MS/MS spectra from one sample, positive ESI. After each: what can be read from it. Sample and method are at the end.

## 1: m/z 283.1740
# tall (over 50%)
45.034 [C2H5O+] / 89.060 [C4H9O2+ from *CCOCCO]
# medium (10 to 50%)
177.088 / 133.084
# short (up to 10%)
97.100 [C7H13+ (C5H14O7 lost)] / 109.099
Identity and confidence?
Best structure, with high confidence: Hexaethylene glycol, OCCOCCOCCOCCOCCOCCO (C12H26O7, [M+H]+). Class: Organooxygen compounds. Estimated probability 0.96.
Ranked candidates for C12H26O7 [M+H]+: Hexaethylene glycol, OCCOCCOCCOCCOCCOCCO, p=0.96 | none of these, p=0.04

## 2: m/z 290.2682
# tall (over 50%)
290.269 [C16H36NO3+ precursor] / 242.247 [C15H32NO+ (CH4O2 lost)]
# medium (10 to 50%)
56.049 [C3H6N+] / 74.061 [C3H8NO+] / 57.070 [C4H9+] / 58.064 [C3H8N+] / 160.060 / 88.076 [C4H10NO+] / 143.079 / 113.071 / 273.203 / 118.085 [C5H12NO2+ (C11H24O lost)] / 83.049 [C5H7O+] / 87.057
What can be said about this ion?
Ion formula C16H36NO3+; adduct and structure open. Estimated probability 0.99.
Ranked candidates for C16H35NO3 [M+H]+: N,N-bis(2-hydroxyethyl)dodecan-1-amine oxide, CCCCCCCCCCCC[N+]([O-])(CCO)CCO, p=0.52 | none of these, p=0.48

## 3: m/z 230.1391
# tall (over 50%)
230.139 [C12H16N5+ precursor]
# medium (10 to 50%)
148.088 [C8H10N3+ (C4H6N2 lost)] / 124.087 [C6H10N3+ (C6H6N2 lost)] / 149.083 [C7H9N4+ (C5H7N lost)] / 82.065 [C5H8N+ (C7H8N4 lost)]
# short (up to 10%)
42.034 [C2H4N+ (C10H12N4 lost)] / 83.082 / 107.064 / 109.097 / 108.063 / 62.059
Identity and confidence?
Ion formula C12H16N5+; adduct and structure open. Class: Diazines. Estimated probability 0.94.

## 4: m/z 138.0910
# tall (over 50%)
138.092 [C8H12NO+ precursor]
# medium (10 to 50%)
121.089 [C8H11N+•] / 43.018 [C2H3O+ (C6H9N lost)] / 56.051 / 69.071 [C5H9+ (C3H3NO lost)]
# short (up to 10%)
95.072 / 55.053 [C4H7+ (C4H5NO lost)] / 120.080 [C8H10N+ (H2O lost)] / 42.035 / 93.069 [C7H9+ (CH3NO lost)] / 68.058 / 85.038 / 55.068
Annotation?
Ion formula C8H12NO+; adduct and structure open. Estimated probability 1.00.
Ranked candidates: 1-hydroxy-3,4,5-trimethylpyridin-1-ium, Cc1c[n+](O)cc(C)c1C as [M]+, p=0.23 | 1-hydroxy-2,4,6-trimethylpyridin-1-ium, Cc1cc(C)[n+](O)c(C)c1 as [M]+, p=0.17 | 1-hydroxy-2,3,5-trimethylpyridin-1-ium, Cc1cc(C)c(C)[n+](O)c1 as [M]+, p=0.04 | 2,3,4-trimethyl-1-oxidopyridin-1-ium, Cc1cc[n+]([O-])c(C)c1C as [M+H]+, p=0.03 | none of these, p=0.53

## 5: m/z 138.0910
# tall (over 50%)
138.092 [C8H12NO+ precursor] / 121.088 [C8H11N+•]
# medium (10 to 50%)
79.053 [C6H7+ (C2H5NO lost)]
# short (up to 10%)
108.079 / 80.061 / 120.079 / 91.049 / 97.065 [C6H9O+ (C2H3N lost)] / 67.053
Which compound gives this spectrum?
Ion formula C8H12NO+; adduct and structure open. Estimated probability 1.00.
Ranked candidates: 2,4,6-Trimethylpyridine 1-oxide, Cc1cc(C)[n+]([O-])c(C)c1 as [M+H]+, p=0.09 | 1-hydroxy-2,4,5-trimethylpyridin-1-ium, Cc1cc(C)[n+](O)cc1C as [M]+, p=0.05 | 1-hydroxy-3,4,5-trimethylpyridin-1-ium, Cc1c[n+](O)cc(C)c1C as [M]+, p=0.05 | none of these, p=0.81

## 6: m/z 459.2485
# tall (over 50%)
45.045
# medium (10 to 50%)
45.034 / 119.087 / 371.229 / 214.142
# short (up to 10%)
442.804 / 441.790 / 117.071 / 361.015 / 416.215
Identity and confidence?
Not annotated.

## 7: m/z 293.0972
# tall (over 50%)
132.065 [C5H10NO3+ (C5H7NO5 lost)] / 160.060 [C6H10NO4+ from *CCN(CC(=O)O)CC(=O)O]
# medium (10 to 50%)
88.039 [C3H6NO2+] / 114.054 [C5H8NO2+ (C5H9NO6 lost)] / 86.060 [C4H8NO+]
# short (up to 10%)
74.060 [C3H8NO+] / 104.071 [C4H10NO2+ (C6H7NO6 lost)] / 60.045
What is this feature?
Level 2: EDTA | C10H16N2O8 | [M+H]+ | O=C(O)CN(CCN(CC(=O)O)CC(=O)O)CC(=O)O Isomers are not excluded. Belongs to Carboxylic acids and derivatives.

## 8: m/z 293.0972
# tall (over 50%)
132.065 [C5H10NO3+ (C5H7NO5 lost)] / 160.060 [C6H10NO4+ from *CCN(CC(=O)O)CC(=O)O]
# medium (10 to 50%)
114.054 [C5H8NO2+ (C5H9NO6 lost)] / 88.039 [C3H6NO2+]
# short (up to 10%)
86.061 [C4H8NO+]
What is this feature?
EDTA, C10H16N2O8, [M+H]+, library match (level 2). SMILES O=C(O)CN(CCN(CC(=O)O)CC(=O)O)CC(=O)O. (Carboxylic acids and derivatives).

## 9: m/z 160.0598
# tall (over 50%)
86.060 [C4H8NO+ (C2H2O3 lost)] / 56.050 [C3H6N+ (C3H4O4 lost)] / 114.055 [C5H8NO2+ (CH2O2 lost)] / 74.061 [C3H8NO+ (C3H2O3 lost)]
# medium (10 to 50%)
60.044 [C2H6NO+ (C4H4O3 lost)] / 45.035 / 104.072 / 120.054 / 42.034 [C2H4N+ (C4H6O4 lost)]
# short (up to 10%)
132.064
What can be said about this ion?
Ion formula C6H10NO4+; adduct and structure open. Class: Carboxylic acids and derivatives. Estimated probability 0.99. May be an in-source fragment of scan 8.

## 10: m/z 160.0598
# tall (over 50%)
56.050 [C3H6N+ (C3H4O4 lost)] / 74.060 [C3H8NO+ (C3H2O3 lost)] / 60.045 [C2H6NO+ (C4H4O3 lost)] / 86.060 [C4H8NO+ (C2H2O3 lost)]
# medium (10 to 50%)
88.039 [C3H6NO2+ (C3H4O2 lost)] / 42.034 [C2H4N+ (C4H6O4 lost)] / 102.055 [C4H8NO2+ (C2H2O2 lost)] / 78.047 / 58.030 [C2H4NO+ (C4H6O3 lost)] / 114.054 [C5H8NO2+ (CH2O2 lost)]
# short (up to 10%)
45.034 [C2H5O+ (C4H5NO3 lost)] / 92.058 / 115.057
Which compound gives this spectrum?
Ion formula C6H10NO4+; adduct and structure open. Class: Carboxylic acids and derivatives. Estimated probability 0.99.

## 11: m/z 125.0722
# tall (over 50%)
42.034 [C2H4N+ (C4H5NO lost)] / 84.044 [C4H6NO+ (C2H3N lost)]
# medium (10 to 50%)
58.066 / 83.061 [C4H7N2+ (C2H2O lost)]
# short (up to 10%)
79.056 / 79.037 / 80.054
Identity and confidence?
Ion formula C6H9N2O+; adduct and structure open. Estimated probability 0.91.

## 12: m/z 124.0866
# tall (over 50%)
124.087 [C6H10N3+ precursor] / 42.034 [C2H4N+ (C4H6N2 lost)]
# medium (10 to 50%)
83.061 [C4H7N2+ (C2H3N lost)] / 106.065 / 66.036
# short (up to 10%)
107.061 [C6H7N2+ (NH3 lost)] / 96.046
Which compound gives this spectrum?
Ion formula C6H10N3+; adduct and structure open. Estimated probability 1.00.

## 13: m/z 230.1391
# tall (over 50%)
230.139 [C12H16N5+ precursor]
# medium (10 to 50%)
124.087 [C6H10N3+ (C6H6N2 lost)] / 107.058 / 82.064 [C5H8N+ (C7H8N4 lost)] / 148.086 [C8H10N3+ (C4H6N2 lost)] / 45.058 / 42.035 [C2H4N+ (C10H12N4 lost)] / 147.091 [C9H11N2+ (C3H5N3 lost)]
# short (up to 10%)
57.072 / 149.080 / 213.114 [C12H13N4+ (NH3 lost)] / 96.068 / 189.115 / 80.049 [C5H6N+ (C7H10N4 lost)]
Identity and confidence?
Ion formula C12H16N5+; adduct and structure open. Class: Diazines. Estimated probability 0.94.

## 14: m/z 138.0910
# tall (over 50%)
138.092 [C8H12NO+ precursor] / 121.088 [C8H11N+•]
# medium (10 to 50%)
96.080 [C6H10N+ (C2H2O lost)] / 120.079 [C8H10N+ (H2O lost)] / 79.053 [C6H7+ (C2H5NO lost)]
# short (up to 10%)
95.071 / 97.077 / 93.068 / 110.093 / 67.053
Best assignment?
Ion formula C8H12NO+; adduct and structure open. Estimated probability 1.00.
Ranked candidates: 2,4,6-Trimethylpyridine 1-oxide, Cc1cc(C)[n+]([O-])c(C)c1 as [M+H]+, p=0.11 | 1-hydroxy-3,4,5-trimethylpyridin-1-ium, Cc1c[n+](O)cc(C)c1C as [M]+, p=0.10 | 1-hydroxy-2,3,6-trimethylpyridin-1-ium, Cc1ccc(C)[n+](O)c1C as [M]+, p=0.09 | 1-hydroxy-2,3,4-trimethylpyridin-1-ium, Cc1cc[n+](O)c(C)c1C as [M]+, p=0.05 | none of these, p=0.65

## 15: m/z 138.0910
# tall (over 50%)
138.091 [C8H12NO+ precursor]
# medium (10 to 50%)
121.089 [C8H11N+•] / 95.073 / 96.081 [C6H10N+ (C2H2O lost)]
# short (up to 10%)
79.052 / 93.069 [C7H9+ (CH3NO lost)] / 106.063 / 98.060 [C5H8NO+ (C3H4 lost)] / 108.078 / 41.038 [C3H5+ (C5H7NO lost)] / 120.082 / 77.037
Annotation?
C8H12NO+; most likely C8H11NO as [M+H]+. No structure assigned. Estimated probability 0.72.
Ranked candidates: 2,4,6-Trimethylpyridine 1-oxide, Cc1cc(C)[n+]([O-])c(C)c1 as [M+H]+, p=0.25 | 1-hydroxy-2,4,5-trimethylpyridin-1-ium, Cc1cc(C)[n+](O)cc1C as [M]+, p=0.13 | 1-hydroxy-2,3,6-trimethylpyridin-1-ium, Cc1ccc(C)[n+](O)c1C as [M]+, p=0.09 | 1-hydroxy-2,3,4-trimethylpyridin-1-ium, Cc1cc[n+](O)c(C)c1C as [M]+, p=0.07 | 2,3,5-trimethyl-1-oxidopyridin-1-ium, Cc1cc(C)c(C)[n+]([O-])c1 as [M+H]+, p=0.04 | none of these, p=0.42

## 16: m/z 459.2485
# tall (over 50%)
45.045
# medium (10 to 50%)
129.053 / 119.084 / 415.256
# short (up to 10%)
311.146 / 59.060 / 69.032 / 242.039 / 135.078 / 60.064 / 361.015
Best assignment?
No confident match or formula.

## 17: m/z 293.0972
# tall (over 50%)
160.059 [C6H10NO4+ from *CCN(CC(=O)O)CC(=O)O] / 132.066 [C5H10NO3+ (C5H7NO5 lost)]
# medium (10 to 50%)
114.057
# short (up to 10%)
60.044 [C2H6NO+] / 104.071 [C4H10NO2+ (C6H7NO6 lost)] / 86.050
What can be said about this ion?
[M+H]+, C10H16N2O8, O=C(O)CN(CCN(CC(=O)O)CC(=O)O)CC(=O)O, EDTA [level 2] Isomers are not excluded. Belongs to Carboxylic acids and derivatives.

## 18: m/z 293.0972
# tall (over 50%)
132.066 [C5H10NO3+ (C5H7NO5 lost)] / 160.060 [C6H10NO4+ from *CCN(CC(=O)O)CC(=O)O]
# medium (10 to 50%)
86.060 [C4H8NO+] / 134.045 [C4H8NO4+ from *N(CC(=O)O)CC(=O)O] / 88.039 [C3H6NO2+]
# short (up to 10%)
114.051 / 116.071 [C5H10NO2+ (C5H7NO6 lost)] / 158.042 / 133.070
What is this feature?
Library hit: EDTA; C10H16N2O8; [M+H]+; O=C(O)CN(CCN(CC(=O)O)CC(=O)O)CC(=O)O. A positional isomer or stereoisomer could give the same spectrum.

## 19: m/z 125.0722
# tall (over 50%)
42.034 [C2H4N+ (C4H5NO lost)] / 125.070 [C6H9N2O+ precursor]
# medium (10 to 50%)
84.045 / 69.070 [C5H9+ (CN2O lost)] / 41.040
# short (up to 10%)
58.063
Identity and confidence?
Ion formula C6H9N2O+; adduct and structure open. Estimated probability 0.91.

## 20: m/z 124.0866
# tall (over 50%)
124.087 [C6H10N3+ precursor] / 83.060 [C4H7N2+ (C2H3N lost)] / 42.035 [C2H4N+ (C4H6N2 lost)]
# medium (10 to 50%)
107.060 [C6H7N2+ (NH3 lost)]
What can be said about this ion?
Ion formula C6H10N3+; adduct and structure open. Estimated probability 1.00.

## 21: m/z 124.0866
# tall (over 50%)
42.034 [C2H4N+ (C4H6N2 lost)] / 124.087 [C6H10N3+ precursor]
# medium (10 to 50%)
83.060 [C4H7N2+ (C2H3N lost)] / 107.061 [C6H7N2+ (NH3 lost)] / 66.035 / 77.038
# short (up to 10%)
55.054 [C4H7+ (C2H3N3 lost)] / 79.052
Best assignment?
Ion formula C6H10N3+; adduct and structure open. Estimated probability 1.00.

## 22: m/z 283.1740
# tall (over 50%)
89.060 [C4H9O2+ from *CCOCCO] / 45.034 [C2H5O+]
# medium (10 to 50%)
133.085 [C6H13O3+ from *CCOCCOCCO] / 177.090 / 83.084 / 177.109
# short (up to 10%)
96.960 / 69.043
What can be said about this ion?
Best structure, with high confidence: Hexaethylene glycol, OCCOCCOCCOCCOCCOCCO (C12H26O7, [M+H]+). Class: Organooxygen compounds. Estimated probability 0.94.
Ranked candidates for C12H26O7 [M+H]+: Hexaethylene glycol, OCCOCCOCCOCCOCCOCCO, p=0.94 | none of these, p=0.06

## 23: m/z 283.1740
# tall (over 50%)
45.034 [C2H5O+] / 89.060 [C4H9O2+ from *CCOCCO]
# medium (10 to 50%)
248.110
# short (up to 10%)
151.076 [C9H11O2+ (C3H16O5 lost)] / 195.122 [C8H19O5+ from *OCCOCCOCCOCCO] / 95.087
Best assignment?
Best structure, with high confidence: Hexaethylene glycol, OCCOCCOCCOCCOCCOCCO (C12H26O7, [M+H]+). Class: Organooxygen compounds. Estimated probability 0.94.
Ranked candidates for C12H26O7 [M+H]+: Hexaethylene glycol, OCCOCCOCCOCCOCCOCCO, p=0.94 | none of these, p=0.06

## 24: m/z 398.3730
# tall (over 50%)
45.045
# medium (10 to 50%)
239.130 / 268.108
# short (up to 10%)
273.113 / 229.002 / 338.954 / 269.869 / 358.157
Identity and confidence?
Not annotated.

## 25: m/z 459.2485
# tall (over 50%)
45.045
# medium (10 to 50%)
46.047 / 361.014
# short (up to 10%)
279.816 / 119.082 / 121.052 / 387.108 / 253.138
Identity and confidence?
Unknown.

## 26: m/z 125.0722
# tall (over 50%)
84.044 [C4H6NO+ (C2H3N lost)] / 42.035 [C2H4N+ (C4H5NO lost)]
# medium (10 to 50%)
43.018 [C2H3O+ (C4H6N2 lost)] / 84.063 / 55.054 [C4H7+ (C2H2N2O lost)] / 81.053 / 108.061 / 43.030 / 82.052
# short (up to 10%)
125.070 [C6H9N2O+ precursor] / 65.039 [C5H5+ (CH4N2O lost)]
What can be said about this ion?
Ion formula C6H9N2O+; adduct and structure open. Estimated probability 0.91.

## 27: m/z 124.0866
# tall (over 50%)
42.035 [C2H4N+ (C4H6N2 lost)] / 83.060 [C4H7N2+ (C2H3N lost)] / 124.087 [C6H10N3+ precursor]
# medium (10 to 50%)
79.054 / 110.082 / 107.061 [C6H7N2+ (NH3 lost)]
What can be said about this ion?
Ion formula C6H10N3+; adduct and structure open. Estimated probability 1.00.

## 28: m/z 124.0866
# tall (over 50%)
124.087 [C6H10N3+ precursor]
# medium (10 to 50%)
83.060 [C4H7N2+ (C2H3N lost)] / 42.035 [C2H4N+ (C4H6N2 lost)] / 66.034 [C4H4N+ (C2H6N2 lost)]
# short (up to 10%)
107.061 [C6H7N2+ (NH3 lost)] / 82.072
What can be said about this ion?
Ion formula C6H10N3+; adduct and structure open. Estimated probability 1.00.

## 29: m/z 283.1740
# tall (over 50%)
45.034 [C2H5O+]
# medium (10 to 50%)
89.060 [C4H9O2+ from *CCOCCO] / 177.085
# short (up to 10%)
181.085 [C10H13O3+ (C2H14O4 lost)] / 133.081
What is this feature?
Best structure, with high confidence: Hexaethylene glycol, OCCOCCOCCOCCOCCOCCO (C12H26O7, [M+H]+). Class: Organooxygen compounds. Estimated probability 0.96.
Ranked candidates for C12H26O7 [M+H]+: Hexaethylene glycol, OCCOCCOCCOCCOCCOCCO, p=0.96 | none of these, p=0.04

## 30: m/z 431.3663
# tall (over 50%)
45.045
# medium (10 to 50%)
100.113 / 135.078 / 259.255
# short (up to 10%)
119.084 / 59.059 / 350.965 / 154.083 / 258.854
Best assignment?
Unknown.

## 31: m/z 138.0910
# tall (over 50%)
138.091 [C8H12NO+ precursor] / 121.088 [C8H11N+•]
# medium (10 to 50%)
65.039 [C5H5+ (C3H7NO lost)] / 43.018 [C2H3O+ (C6H9N lost)]
# short (up to 10%)
94.065 [C6H8N+ (C2H4O lost)] / 120.082 / 95.071
Which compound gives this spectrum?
C8H12NO+; most likely C8H11NO as [M+H]+. No structure assigned. Estimated probability 0.73.
Ranked candidates: 2,4,6-Trimethylpyridine 1-oxide, Cc1cc(C)[n+]([O-])c(C)c1 as [M+H]+, p=0.25 | 1-hydroxy-2,4,5-trimethylpyridin-1-ium, Cc1cc(C)[n+](O)cc1C as [M]+, p=0.13 | 1-hydroxy-2,3,6-trimethylpyridin-1-ium, Cc1ccc(C)[n+](O)c1C as [M]+, p=0.09 | 1-hydroxy-2,3,4-trimethylpyridin-1-ium, Cc1cc[n+](O)c(C)c1C as [M]+, p=0.07 | 2,3,5-trimethyl-1-oxidopyridin-1-ium, Cc1cc(C)c(C)[n+]([O-])c1 as [M+H]+, p=0.04 | none of these, p=0.42

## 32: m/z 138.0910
# tall (over 50%)
138.091 [C8H12NO+ precursor] / 121.089 [C8H11N+•]
# medium (10 to 50%)
120.080 [C8H10N+ (H2O lost)] / 41.040 / 94.066 [C6H8N+ (C2H4O lost)] / 106.064 [C7H8N+ (CH4O lost)] / 80.050 [C5H6N+ (C3H6O lost)]
# short (up to 10%)
77.040 / 93.069 [C7H9+ (CH3NO lost)] / 110.095 / 43.017 [C2H3O+ (C6H9N lost)] / 108.076
Which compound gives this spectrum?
C8H12NO+; most likely C8H11NO as [M+H]+. No structure assigned. Estimated probability 0.71.
Ranked candidates: 2,4,6-Trimethylpyridine 1-oxide, Cc1cc(C)[n+]([O-])c(C)c1 as [M+H]+, p=0.25 | 1-hydroxy-2,4,5-trimethylpyridin-1-ium, Cc1cc(C)[n+](O)cc1C as [M]+, p=0.13 | 1-hydroxy-2,3,6-trimethylpyridin-1-ium, Cc1ccc(C)[n+](O)c1C as [M]+, p=0.09 | 1-hydroxy-2,3,4-trimethylpyridin-1-ium, Cc1cc[n+](O)c(C)c1C as [M]+, p=0.07 | 2,3,5-trimethyl-1-oxidopyridin-1-ium, Cc1cc(C)c(C)[n+]([O-])c1 as [M+H]+, p=0.04 | none of these, p=0.42

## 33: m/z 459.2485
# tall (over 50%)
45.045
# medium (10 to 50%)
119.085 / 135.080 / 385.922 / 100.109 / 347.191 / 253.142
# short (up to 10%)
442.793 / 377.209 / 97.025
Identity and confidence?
No confident match or formula.

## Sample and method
Source: Homo sapiens
MS platform: 6545 Q-TOF LC/MS
Project: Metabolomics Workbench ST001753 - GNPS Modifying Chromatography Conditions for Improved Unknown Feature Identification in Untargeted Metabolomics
